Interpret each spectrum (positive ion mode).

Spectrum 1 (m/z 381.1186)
strong (>30%): 145.029 [C9H5O2+] 177.055 [C10H9O3+]
medium (5-30%): 81.034 [C5H5O+] 97.029 [C5H5O2+] 99.044 [C5H7O2+] 109.029 [C6H5O2+] 117.034 [C8H5O+] 127.039 [C6H7O3+]
weak (<5%): 249.076 [C13H13O5+ (loss of C5H8O4)]
Result: Composition C18H21O9+; not identified further. (p = 0.99). RT = 562 s

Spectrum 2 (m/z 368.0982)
strong (>30%): 178.050 [C9H8NO3+ (loss of C7H10O6)] 206.045 [C10H8NO4+ (loss of C6H10O5)]
medium (5-30%): 81.070 [C6H9+] 95.086 [C7H11+] 102.091 [C5H12NO+] 275.201
weak (<5%): 79.055 [C6H7+] 85.029 [C4H5O2+] 93.070 [C7H9+] 105.070 [C8H9+] 107.086 [C8H11+]
Result: C16H18NO9+; most likely C16H17NO9 as [M+H]+. No structure assigned. (p = 0.94). RT = 563 s.
Candidates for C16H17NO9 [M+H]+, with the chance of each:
- Xanthurenate-8-O-glucoside, O=C(O)c1cc(O)c2cccc(OC3OC(CO)C(O)C(O)C3O)c2n1, p=0.18
- O=C(O)c1cc(OC2OC(CO)C(O)C(O)C2O)c2cccc(O)c2n1, p=0.03
- none of these, p=0.79

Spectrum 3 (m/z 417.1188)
strong (>30%): 167.071 [C9H11O3+] 299.055 [C16H11O6+ (loss of C5H10O3)] 313.070 [C17H13O6+ (loss of C4H8O3)] 337.071 [C19H13O6+ (loss of C2H8O3)] 355.082 [C19H15O7+ (loss of C2H6O2)] 381.097 [C21H17O7+ (loss of 2 H2O)] 399.108 [C21H19O8+ (loss of H2O)] 417.114 [C21H21O9+ (precursor)]
medium (5-30%): 246.196 283.060 [C16H11O5+ (loss of C5H10O4)] 287.055 [C15H11O6+ (loss of C6H10O3)] 325.071 [C18H13O6+ (loss of C3H8O3)] 339.087 [C19H15O6+ (loss of C2H6O3)] 343.082 [C18H15O7+ (loss of C3H6O2)]
Result: C21H21O9+; most likely C21H20O9 as [M+H]+. No structure assigned. Class: Flavonoids. (p = 0.94). RT = 563 s.
Candidates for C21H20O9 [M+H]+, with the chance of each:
- CC1OC(c2c(O)cc(O)c3c(=O)cc(-c4ccc(O)c(O)c4)oc23)CC(O)C1O, p=0.10
- CC1OC(c2c(O)cc3oc(-c4ccc(O)c(O)c4)cc(=O)c3c2O)CC(O)C1O, p=0.04
- none of these, p=0.86

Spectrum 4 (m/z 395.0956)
strong (>30%): 395.096 [C16H20NaO10+ (precursor)]
medium (5-30%): 219.063 [C10H12NaO4+ (loss of C6H8O6)]
weak (<5%): 79.054 [C6H7+] 81.070 [C6H9+] 95.086 [C7H11+] 105.070 [C8H9+] 136.062 137.067 163.000 [C6H4NaO4+] 167.070 [C9H11O3+] 199.022 [C6H8NaO6+ (loss of C10H12O4)] 261.074 [C12H14NaO5+ (loss of C4H6O5)] 296.186 337.197
Result: Composition C16H20NaO10+; not identified further. (p = 0.95). RT = 566 s

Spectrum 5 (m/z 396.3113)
strong (>30%): 81.070 [C6H9+] 128.107 [C7H14NO+] 198.149 [C11H20NO2+ (loss of C12H22O2)] 226.181 [C13H24NO2+ (loss of C10H18O2)] 244.191 [C13H26NO3+ (loss of C10H16O)] 396.312 [C23H42NO4+ (precursor)]
medium (5-30%): 70.065 [C4H8N+] 79.054 [C6H7+] 82.065 [C5H8N+] 84.045 [C4H6NO+] 150.128 [C10H16N+] 268.191 [C15H26NO3+ (loss of C8H16O)] 322.274 [C20H36NO2+ (loss of C3H6O2)] 350.270 [C21H36NO3+ (loss of C2H6O)]
Result: Composition C23H42NO4+; not identified further. (p = 0.98). RT = 566 s

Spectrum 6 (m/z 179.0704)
strong (>30%): 105.034 [C7H5O+ (loss of C3H6O2)]
medium (5-30%): 79.055 [C6H7+ (loss of C4H4O3)] 95.049 [C6H7O+ (loss of C4H4O2)] 119.049 [C8H7O+ (loss of C2H4O2)] 123.044 [C7H7O2+ (loss of C3H4O)] 147.044 [C9H7O2+ (loss of CH4O)] 179.071 [C10H11O3+ (precursor)]
weak (<5%): 91.054 [C7H7+ (loss of C3H4O3)]
Result: Composition C10H11O3+; not identified further. (p = 1.00). RT = 567 s

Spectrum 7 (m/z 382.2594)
strong (>30%): 81.070 [C6H9+] 166.123 [C10H16NO+] 184.133 [C10H18NO2+ (loss of C11H18O3)] 230.175 [C12H24NO3+ (loss of C9H12O2)] 336.253 [C20H34NO3+ (loss of CH2O2)] 382.260 [C21H36NO5+ (precursor)]
medium (5-30%): 79.055 [C6H7+] 93.070 [C7H9+] 95.086 [C7H11+] 107.086 [C8H11+] 136.112 [C9H14N+] 166.087 [C9H12NO2+] 294.170 [C16H24NO4+ (loss of C5H12O)] 364.249 [C21H34NO4+ (loss of H2O)]
Result: Tentative composition C21H36NO5+. (p = 0.78). RT = 567 s

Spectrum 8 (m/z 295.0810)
strong (>30%): 205.050 [C11H9O4+ (loss of C3H6O3)] 249.076 [C13H13O5+ (loss of CH2O2)] 295.081 [C14H15O7+ (precursor)]
medium (5-30%): 153.018 [C7H5O4+ (loss of C7H10O3)]
weak (<5%): 192.042 231.066 [C13H11O4+ (loss of CH2O2 + H2O)]
Result: C14H15O7+; most likely C14H14O7 as [M+H]+. No structure assigned. Class: Benzopyrans. (p = 0.98). RT = 567 s.
Candidates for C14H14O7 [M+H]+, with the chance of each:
- O=C(O)C(O)CCCc1cc(=O)c2c(O)cc(O)cc2o1 (in silico), p=0.15
- none of these, p=0.85

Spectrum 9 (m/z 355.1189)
strong (>30%): 137.060 [C8H9O2+] 187.076 [C12H11O2+ (loss of C8H8O4)] 231.066 [C13H11O4+ (loss of C7H8O2)] 279.101 [C18H15O3+ (loss of C2H4O3)] 311.128 [C19H19O4+ (loss of CO2)]
medium (5-30%): 160.052 [C10H8O2+•] 175.076 [C11H11O2+ (loss of C9H8O4)] 219.081 [C16H11O+ (loss of C4H8O5)] 247.076 [C17H11O2+ (loss of C3H8O4)] 251.107 [C17H15O2+ (loss of C3H4O4)] 263.147 277.086 [C18H13O3+ (loss of C2H6O3)] 296.104 [C18H16O4+•] 337.108 [C20H17O5+ (loss of H2O)]
Result: Composition C20H19O6+; not identified further. (p = 1.00). RT = 568 s

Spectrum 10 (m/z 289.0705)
strong (>30%): 153.018 [C7H5O4+ (loss of C8H8O2)] 163.039 [C9H7O3+ (loss of C6H6O3)] 289.071 [C15H13O6+ (precursor)]
medium (5-30%): 81.070 91.054 [C7H7+ (loss of C8H6O6)] 93.070 [C7H9+ (loss of C8H4O6)] 107.049 [C7H7O+ (loss of C8H6O5)] 119.086 121.065 [C8H9O+ (loss of C7H4O5)] 135.044 [C8H7O2+ (loss of C7H6O4)] 145.029 [C9H5O2+ (loss of C6H8O4)] 159.081 [C11H11O+ (loss of C4H2O5)] 171.029 [C7H7O5+ (loss of C8H6O)] 179.034 [C9H7O4+ (loss of C6H6O2)]
Result: C15H13O6+; most likely C15H12O6 as [M+H]+. No structure assigned. (p = 1.00). RT = 569 s.
Candidates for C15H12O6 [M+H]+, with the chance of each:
- Eriodictyol, O=C1CC(c2ccc(O)c(O)c2)Oc2cc(O)cc(O)c21, p=0.08
- 2',3,4,4',6'-pentahydroxychalcone, O=C(C=Cc1ccc(O)c(O)c1)c1c(O)cc(O)cc1O, p=0.05
- none of these, p=0.87

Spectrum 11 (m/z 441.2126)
strong (>30%): 119.086 [C9H11+] 121.101 [C9H13+] 133.101 [C10H13+] 175.148 [C13H19+] 177.164 [C13H21+] 352.122 397.184
medium (5-30%): 85.029 [C4H5O2+] 95.086 [C7H11+] 107.086 [C8H11+] 109.101 [C8H13+] 205.159 [C14H21O+] 289.053 306.116
Result: Composition C22H33O9+; not identified further. (p = 0.97). RT = 569 s

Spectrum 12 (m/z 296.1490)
strong (>30%): 250.144 [C14H20NO3+ (loss of CH2O2)]
medium (5-30%): 108.045 [C6H6NO+ (loss of C9H16O4)] 122.060 [C7H8NO+ (loss of C8H14O4)] 136.076 [C8H10NO+ (loss of C7H12O4)] 188.107 [C12H14NO+ (loss of C3H8O4)] 204.139 [C13H18NO+ (loss of C2H4O4)] 206.118 [C12H16NO2+ (loss of C3H6O3)] 214.123 [C14H16NO+ (loss of CH6O4)] 232.134 [C14H18NO2+ (loss of CH2O2 + H2O)] 278.139 [C15H20NO4+ (loss of H2O)]
weak (<5%): 296.150 [C15H22NO5+ (precursor)]
Result: C15H22NO5+; most likely C15H21NO5 as [M+H]+. No structure assigned. (p = 0.87). RT = 570 s

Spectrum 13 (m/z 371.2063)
strong (>30%): 85.029 [C4H5O2+] 165.128 [C11H17O+] 191.143 [C13H19O+ (loss of C6H12O6)] 371.205 [C19H31O7+ (precursor)]
medium (5-30%): 95.049 [C6H7O+] 97.029 [C5H5O2+] 123.081 [C8H11O+] 127.039 [C6H7O3+] 135.081 [C9H11O+] 145.050 [C6H9O4+] 209.154 [C13H21O2+ (loss of C6H10O5)]
weak (<5%): 81.034 [C5H5O+] 109.029 [C6H5O2+] 193.159 [C13H21O+ (loss of C6H10O6)]
Result: Composition C19H31O7+; not identified further. (p = 0.97). RT = 571 s

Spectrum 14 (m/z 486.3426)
strong (>30%): 98.060 [C5H8NO+] 252.160 [C14H22NO3+] 316.212 [C16H30NO5+ (loss of C10H18O2)]
medium (5-30%): 81.069 [C6H9+] 84.044 [C4H6NO+] 86.059 [C4H8NO+] 126.055 [C6H8NO2+] 130.050 [C5H8NO3+] 148.061 [C5H10NO4+] 149.096 [C10H13O+] 298.201 [C16H28NO4+ (loss of C10H20O3)] 319.227 468.334 [C26H46NO6+ (loss of H2O)] 486.347 [C26H48NO7+ (precursor)]
Result: Composition C26H48NO7+; not identified further. (p = 0.99). RT = 572 s

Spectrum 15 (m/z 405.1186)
strong (>30%): 315.050 [C16H11O7+ (loss of C4H10O2)] 331.081 [C17H15O7+ (loss of C3H6O2)] 405.119 [C20H21O9+ (precursor)]
medium (5-30%): 270.052 [C15H10O5+•] 316.058
weak (<5%): 287.055 [C15H11O6+ (loss of C5H10O3)]
Result: C20H21O9+; most likely C20H20O9 as [M+H]+. No structure assigned. Class: Flavonoids. (p = 0.90). RT = 573 s

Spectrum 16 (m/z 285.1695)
strong (>30%): 81.070 [C6H9+] 105.070 [C8H9+ (loss of C7H16O5)] 119.086 [C9H11+ (loss of C6H14O5)] 123.117 [C9H15+ (loss of C6H10O5)] 147.117 [C11H15+ (loss of C4H10O5)] 165.128 [C11H17O+ (loss of C4H8O4)] 285.170 [C15H25O5+ (precursor)]
medium (5-30%): 79.055 [C6H7+] 83.086 [C6H11+] 91.054 [C7H7+ (loss of C8H18O5)] 93.070 [C7H9+ (loss of C8H16O5)] 95.086 [C7H11+ (loss of C8H14O5)] 107.086 [C8H11+ (loss of C7H14O5)] 121.101 [C9H13+ (loss of C6H12O5)]
Result: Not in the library, but it fragments like FA 12:2;O2 offset by +56.0262 = +C3H4O. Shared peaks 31, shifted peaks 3. That gives C15H24O5 ([M+H]+). RT = 573 s

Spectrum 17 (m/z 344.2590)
strong (>30%): 119.086 [C9H11+] 131.086 [C10H11+] 145.101 [C11H13+ (loss of C11H21NO2)] 229.196 [C17H25+ (loss of C5H9NO2)] 298.253 [C21H32N+ (loss of CH2O2)]
medium (5-30%): 79.054 [C6H7+] 81.070 [C6H9+] 93.070 [C7H9+] 95.086 [C7H11+] 105.070 [C8H9+] 107.086 [C8H11+] 117.070 [C9H9+] 159.117 [C12H15+ (loss of C10H19NO2)] 173.133 [C13H17+ (loss of C9H17NO2)]
Result: Composition C22H34NO2+; not identified further. (p = 1.00). RT = 573 s

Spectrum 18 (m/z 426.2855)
strong (>30%): 210.149 [C12H20NO2+] 228.160 [C12H22NO3+ (loss of C11H18O3)]
medium (5-30%): 79.055 [C6H7+] 80.050 [C5H6N+] 81.070 [C6H9+] 93.070 [C7H9+] 107.086 [C8H11+] 192.138 [C12H18NO+] 208.134 [C12H18NO2+] 238.144 [C13H20NO3+ (loss of C10H20O3)] 256.155 [C13H22NO4+ (loss of C10H18O2)] 256.191 [C14H26NO3+ (loss of C9H14O3)] 274.165 [C13H24NO5+ (loss of C10H16O)] 291.196 [C18H27O3+ (loss of C5H13NO3)]
Result: Composition C23H40NO6+; not identified further. (p = 0.97). RT = 574 s

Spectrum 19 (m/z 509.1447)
strong (>30%): 137.060 [C8H9O2+] 355.082 [C19H15O7+ (loss of C8H10O3)]
medium (5-30%): 294.052 295.060 [C17H11O5+] 322.047 [C18H10O6+•] 339.051 [C18H11O7+ (loss of C9H14O3)] 340.059 [C18H12O7+•] 491.135 [C27H23O9+ (loss of H2O)] 509.145 [C27H25O10+ (precursor)]
Result: Composition C27H25O10+; not identified further. (p = 0.98). RT = 574 s

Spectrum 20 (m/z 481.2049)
strong (>30%): 437.215 [C21H34NaO8+ (loss of CO2)] 481.205 [C22H34NaO10+ (precursor)]
medium (5-30%): 233.152 [C13H22NaO2+] 395.205 [C19H32NaO7+ (loss of C3H2O3)]
weak (<5%): 271.043 [C9H12NaO8+] 275.162 [C15H24NaO3+] 377.194 [C19H30NaO6+ (loss of C3H4O4)] 419.204 [C21H32NaO7+ (loss of CH2O3)]
Result: C22H34NaO10+; most likely C22H34O10 as [M+Na]+. No structure assigned. (p = 0.97). RT = 574 s.
Candidates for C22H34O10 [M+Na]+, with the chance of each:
- CC1=CC(=O)CC(C)(C)C1CCC(C)OC1OC(COC(=O)CC(=O)O)C(O)C(O)C1O, p=0.35
- none of these, p=0.65

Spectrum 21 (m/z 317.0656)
strong (>30%): 302.042 [C15H10O7+•] 317.066 [C16H13O7+ (precursor)]
medium (5-30%): 274.047 [C14H10O6+•]
Result: Composition C16H13O7+; not identified further. Class: Flavonoids. (p = 1.00). RT = 574 s

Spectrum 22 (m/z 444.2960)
strong (>30%): 210.149 [C12H20NO2+] 228.160 [C12H22NO3+] 256.191 [C14H26NO3+ (loss of C9H16O4)] 274.165 [C13H24NO5+ (loss of C10H18O2)] 302.196 [C15H28NO5+ (loss of C8H14O2)]
medium (5-30%): 80.050 [C5H6N+] 81.070 [C6H9+] 192.138 [C12H18NO+] 256.155 [C13H22NO4+ (loss of C10H20O3)] 291.195 319.226 [C20H31O3+ (loss of C3H11NO4)] 426.286 [C23H40NO6+ (loss of H2O)]
weak (<5%): 90.055 [C3H8NO2+] 136.062
Result: C23H42NO7+; most likely C23H41NO7 as [M+H]+. No structure assigned. (p = 0.78). RT = 575 s

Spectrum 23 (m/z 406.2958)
strong (>30%): 140.107 [C8H14NO+] 406.296 [C24H40NO4+ (precursor)]
medium (5-30%): 70.066 [C4H8N+] 282.206 [C16H28NO3+ (loss of C8H12O)]
Result: Composition C24H40NO4+; not identified further. (p = 0.95). RT = 576 s

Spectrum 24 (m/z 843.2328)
strong (>30%): 843.233 [C38H44NaO20+ (precursor)]
medium (5-30%): 145.029 [C9H5O2+] 177.055 [C10H9O3+] 329.085 [C12H18NaO9+] 343.080 [C16H16NaO7+] 537.138
weak (<5%): 81.034 [C5H5O+] 109.029 [C6H5O2+] 117.034 [C8H5O+] 127.039 [C6H7O3+] 149.021 [C6H6NaO3+] 199.037 [C10H8NaO3+] 555.150
Result: [M+Na]+ of C38H44O20: Smiglaside C (Not validated), COc1cc(C=CC(=O)OCC2OC(CO)(OC3OC(COC(C)=O)C(OC(C)=O)C(O)C3OC(C)=O)C(OC(=O)C=Cc3ccc(O)c(OC)c3)C2O)ccc1O, or an isomer much like it. Class: Carboxylic acids and derivatives. (p = 0.92). RT = 577 s.
Candidates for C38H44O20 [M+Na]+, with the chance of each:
- Smiglaside C (Not validated), COc1cc(C=CC(=O)OCC2OC(CO)(OC3OC(COC(C)=O)C(OC(C)=O)C(O)C3OC(C)=O)C(OC(=O)C=Cc3ccc(O)c(OC)c3)C2O)ccc1O, p=0.41
- COc1cc(C=CC(=O)OCC2OC(COC(C)=O)(OC3OC(COC(C)=O)C(O)C(O)C3OC(C)=O)C(OC(=O)C=Cc3ccc(O)c(OC)c3)C2O)ccc1O, p=0.04
- none of these, p=0.55

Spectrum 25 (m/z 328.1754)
strong (>30%): 193.123 [C12H17O2+ (loss of C4H9NO4)] 250.144 [C14H20NO3+ (loss of C2H6O3)]
medium (5-30%): 109.029 [C6H5O2+] 123.044 [C7H7O2+] 133.101 [C10H13+ (loss of C6H13NO6)] 136.076 [C8H10NO+ (loss of C8H16O5)] 161.096 [C11H13O+ (loss of C5H13NO5)] 204.139 [C13H18NO+ (loss of C3H8O5)] 225.113 [C12H17O4+ (loss of C4H9NO2)] 232.134 [C14H18NO2+ (loss of C2H8O4)] 278.139 [C15H20NO4+ (loss of CH6O2)] 296.149 [C15H22NO5+ (loss of CH4O)]
weak (<5%): 91.054 [C7H7+] 189.091
Result: C16H26NO6+; most likely C16H25NO6 as [M+H]+. No structure assigned. (p = 0.94). RT = 580 s

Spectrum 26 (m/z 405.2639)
strong (>30%): 369.243 [C24H33O3+ (loss of 2 H2O)] 387.253 [C24H35O4+ (loss of H2O)] 405.265 [C24H37O5+ (precursor)]
medium (5-30%): 79.055 [C6H7+] 81.070 [C6H9+] 91.054 [C7H7+] 93.070 [C7H9+] 105.070 [C8H9+] 107.049 [C7H7O+] 107.086 [C8H11+] 121.065 [C8H9O+] 131.086 [C10H11+] 143.086 [C11H11+] 331.081
Result: Composition C24H37O5+; not identified further. (p = 0.99). RT = 580 s

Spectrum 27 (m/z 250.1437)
strong (>30%): 136.076 [C8H10NO+ (loss of C6H10O2)] 204.139 [C13H18NO+ (loss of CH2O2)] 232.134 [C14H18NO2+ (loss of H2O)] 250.144 [C14H20NO3+ (precursor)]
medium (5-30%): 79.055 [C6H7+ (loss of C8H13NO3)] 91.054 [C7H7+ (loss of C7H13NO3)] 94.065 [C6H8N+ (loss of C8H12O3)] 95.049 [C6H7O+ (loss of C8H13NO2)] 96.045 [C5H6NO+ (loss of C9H14O2)] 108.045 [C6H6NO+ (loss of C8H14O2)] 122.060 [C7H8NO+ (loss of C7H12O2)] 134.060 [C8H8NO+ (loss of C6H12O2)] 188.107 [C12H14NO+ (loss of C2H6O2)] 214.123 [C14H16NO+ (loss of 2 H2O)]
Result: Composition C14H20NO3+; not identified further. (p = 0.99) Possibly an in-source product of scan 25. RT = 580 s

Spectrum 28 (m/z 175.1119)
strong (>30%): 91.054 [C7H7+ (loss of C5H8O)] 105.070 [C8H9+ (loss of C4H6O)] 119.086 [C9H11+ (loss of C3H4O)] 133.101 [C10H13+ (loss of C2H2O)] 157.101 [C12H13+ (loss of H2O)] 175.112 [C12H15O+ (precursor)]
medium (5-30%): 79.055 [C6H7+ (loss of C6H8O)] 81.070 [C6H9+ (loss of C6H6O)] 93.070 [C7H9+ (loss of C5H6O)] 129.070 [C10H9+ (loss of C2H6O)] 131.086 [C10H11+ (loss of C2H4O)] 133.065 [C9H9O+ (loss of C3H6)] 142.078 [C11H10+•] 147.117 [C11H15+ (loss of CO)]
Result: Composition C12H15O+; not identified further. Possibly formed in the source. (p = 1.00). RT = 580 s

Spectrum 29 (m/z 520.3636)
strong (>30%): 121.065 [C8H9O+] 350.233 [C20H32NO4+ (loss of C10H18O2)]
medium (5-30%): 93.070 [C7H9+] 136.062 184.134 [C10H18NO2+] 230.176 [C12H24NO3+] 502.355 [C30H48NO5+ (loss of H2O)] 520.363 [C30H50NO6+ (precursor)]
Result: Tentative composition C30H50NO6+. (p = 0.88). RT = 582 s

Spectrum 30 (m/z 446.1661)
strong (>30%): 85.029 [C4H5O2+] 97.029 [C5H5O2+] 105.018 [C3H5O4+] 109.029 [C6H5O2+] 127.039 [C6H7O3+] 145.050 [C6H9O4+] 159.029 [C6H7O5+] 181.086 [C10H13O3+]
medium (5-30%): 81.034 [C5H5O+] 87.008 [C3H3O3+] 99.044 [C5H7O2+] 121.065 [C8H9O+] 136.062 149.060 [C9H9O2+]
Result: C19H28NO11+; most likely C19H24O11 as [M+NH4]+. No structure assigned. (p = 0.98). RT = 582 s.
Candidates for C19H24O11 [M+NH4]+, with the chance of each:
- C=CCc1cc(OC)c(O)c(OC2OC(COC(=O)CC(=O)O)C(O)C(O)C2O)c1 (in silico), p=0.11
- none of these, p=0.89

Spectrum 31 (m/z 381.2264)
strong (>30%): 381.226 [C21H33O6+ (precursor)]
medium (5-30%): 79.055 [C6H7+] 81.070 [C6H9+] 91.054 [C7H7+] 93.070 [C7H9+] 95.049 [C6H7O+] 95.086 [C7H11+] 105.070 [C8H9+] 107.086 [C8H11+] 119.086 [C9H11+] 289.181 [C18H25O3+ (loss of C3H8O3)]
weak (<5%): 107.049 [C7H7O+] 121.065 [C8H9O+] 363.179
Result: Level 4: C21H32O6 | [M+H]+. RT = 584 s

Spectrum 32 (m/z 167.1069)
strong (>30%): 93.070 [C7H9+ (loss of C3H6O2)] 121.101 [C9H13+ (loss of CH2O2)] 167.107 [C10H15O2+ (precursor)]
medium (5-30%): 79.055 [C6H7+ (loss of C4H8O2)] 81.070 [C6H9+ (loss of C4H6O2)] 91.054 [C7H7+ (loss of C3H8O2)] 95.086 [C7H11+ (loss of C3H4O2)] 97.065 [C6H9O+ (loss of C4H6O)] 105.070 [C8H9+ (loss of C2H6O2)] 107.086 [C8H11+ (loss of C2H4O2)] 111.117 123.081 [C8H11O+ (loss of C2H4O)] 149.096 [C10H13O+ (loss of H2O)]
weak (<5%): 95.049 [C6H7O+ (loss of C4H8O)]
Result: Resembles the [M+H]+ spectrum of FA 9:2 (m/z 155.1067); the precursor differs by +C. (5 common, 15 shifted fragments) Formula C10H14O2, [M+H]+. The scaffold is a hypothesis. RT = 585 s

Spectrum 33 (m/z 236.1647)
strong (>30%): 136.076 [C8H10NO+ (loss of C6H12O)] 167.094 [C9H13NO2+•] 236.165 [C14H22NO2+ (precursor)]
medium (5-30%): 109.052 [C6H7NO+•] 122.060 [C7H8NO+ (loss of C7H14O)] 124.076 [C7H10NO+ (loss of C7H12O)] 137.084 [C8H11NO+•] 150.128 [C10H16N+ (loss of C4H6O2)] 152.071 [C8H10NO2+ (loss of C6H12)] 176.143 [C12H18N+ (loss of C2H4O2)] 204.139 [C13H18NO+ (loss of CH4O)] 208.170 [C13H22NO+ (loss of CO)]
weak (<5%): 186.992 230.982
Result: Composition C14H22NO2+; not identified further. (p = 0.99). RT = 586 s

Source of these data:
Source given for the study: Solanum lycopersicum
Acquired on: Q Exactive
This injection: extract: methanol-water (1:1); method: Scherzo column, positive ESI, Q Exactive; material: soil
Data set: Tomato Endophyte Positive Mode
Keywords: Tomato, Endophyte
Repository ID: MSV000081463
